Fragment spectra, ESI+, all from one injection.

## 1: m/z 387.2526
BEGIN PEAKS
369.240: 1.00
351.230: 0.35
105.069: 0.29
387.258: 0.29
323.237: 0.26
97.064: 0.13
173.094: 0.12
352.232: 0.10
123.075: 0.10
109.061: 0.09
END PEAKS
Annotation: Composition C24H35O4+; not identified further. RT = 218 s.
Candidates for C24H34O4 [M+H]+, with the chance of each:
3,12-Dioxo-5beta-chol-14-en-24-oic Acid, CC(CCC(=O)O)C1CC=C2C3CCC4CC(=O)CCC4(C)C3CC(=O)C21C 0.11
3,12-Dioxochol-4-en-24-oic Acid, CC(CCC(=O)O)C1CCC2C3CCC4=CC(=O)CCC4(C)C3CC(=O)C12C 0.07
3,12-Dioxo-5beta-chol-7-en-24-oic Acid, CC(CCC(=O)O)C1CCC2C3=CCC4CC(=O)CCC4(C)C3CC(=O)C21C 0.07
7,12-Dioxochol-5-en-24-oic Acid, CC(CCC(=O)O)C1CCC2C3C(=O)C=C4CCCCC4(C)C3CC(=O)C12C 0.06
none of these 0.69
Annotated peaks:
369.240 = C24H33O3+ (H2O lost)
351.230 = C24H31O2+ (2 H2O lost)
323.237 = C23H31O+ (CH2O2 + H2O lost)
173.094 = C12H13O+
105.069 = C8H9+
97.064 = C6H9O+

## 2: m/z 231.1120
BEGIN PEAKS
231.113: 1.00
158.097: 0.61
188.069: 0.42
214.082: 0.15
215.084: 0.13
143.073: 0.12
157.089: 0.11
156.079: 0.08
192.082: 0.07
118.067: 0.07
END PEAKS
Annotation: Composition C13H15N2O2+; not identified further. RT = 135 s.
Annotated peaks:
231.113 = C13H15N2O2+ (precursor)
188.069 = C11H10NO2+ (C2H5N lost)
158.097 = C11H12N+ (C2H3NO2 lost)
157.089 = C11H11N+•
143.073 = C10H9N+•

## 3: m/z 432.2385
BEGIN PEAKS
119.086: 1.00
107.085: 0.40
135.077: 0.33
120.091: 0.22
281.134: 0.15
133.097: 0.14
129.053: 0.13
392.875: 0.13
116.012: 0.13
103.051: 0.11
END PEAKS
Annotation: Composition C24H34NO6+; not identified further. RT = 242 s.
Annotated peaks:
129.053 = C6H9O3+
119.086 = C9H11+
107.085 = C8H11+

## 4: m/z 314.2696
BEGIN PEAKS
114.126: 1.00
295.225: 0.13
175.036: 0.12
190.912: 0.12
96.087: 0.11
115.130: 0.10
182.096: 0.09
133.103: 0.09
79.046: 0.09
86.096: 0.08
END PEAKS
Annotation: Composition C18H36NO3+; not identified further. RT = 189 s.
Annotated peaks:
114.126 = C7H16N+
86.096 = C5H12N+

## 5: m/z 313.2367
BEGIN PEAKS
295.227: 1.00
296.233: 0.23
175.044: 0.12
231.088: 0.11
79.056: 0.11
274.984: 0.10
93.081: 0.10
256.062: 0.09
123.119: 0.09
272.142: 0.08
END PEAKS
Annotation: Ion C18H33O4+, likely [M+H]+ of C18H32O4; structure open. RT = 266 s.
Annotated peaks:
295.227 = C18H31O3+ (H2O lost)

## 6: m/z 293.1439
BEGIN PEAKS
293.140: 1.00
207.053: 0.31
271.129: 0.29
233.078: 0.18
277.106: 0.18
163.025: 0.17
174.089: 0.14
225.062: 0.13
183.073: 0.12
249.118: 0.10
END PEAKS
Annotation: No annotation. RT = 154 s

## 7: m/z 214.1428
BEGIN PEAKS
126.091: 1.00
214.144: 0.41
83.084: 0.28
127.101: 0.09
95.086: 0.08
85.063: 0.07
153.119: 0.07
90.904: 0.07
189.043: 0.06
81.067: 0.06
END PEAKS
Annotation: Composition C11H20NO3+; not identified further. RT = 153 s.
Annotated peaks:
214.144 = C11H20NO3+ (precursor)
126.091 = C7H12NO+ (C4H8O2 lost)
95.086 = C7H11+

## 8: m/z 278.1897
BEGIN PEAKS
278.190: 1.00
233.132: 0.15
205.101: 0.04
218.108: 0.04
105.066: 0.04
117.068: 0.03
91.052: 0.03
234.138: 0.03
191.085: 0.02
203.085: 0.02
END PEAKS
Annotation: Composition C20H24N+; not identified further. Class: Dibenzocycloheptenes. RT = 188 s.
Annotated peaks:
278.190 = C20H24N+ (precursor)
233.132 = C18H17+ (C2H7N lost)
218.108 = C17H14+•
205.101 = C16H13+ (C4H11N lost)
191.085 = C15H11+ (C5H13N lost)

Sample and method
Source: Homo sapiens
MS platform: maXis
Study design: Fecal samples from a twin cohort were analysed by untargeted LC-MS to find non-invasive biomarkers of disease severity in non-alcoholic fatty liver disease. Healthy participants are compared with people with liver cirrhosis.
Clinical group: liver cirrhosis
Extract: methanol-water (1:1)
Method: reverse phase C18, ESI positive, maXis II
Material: feces
Study: twin study
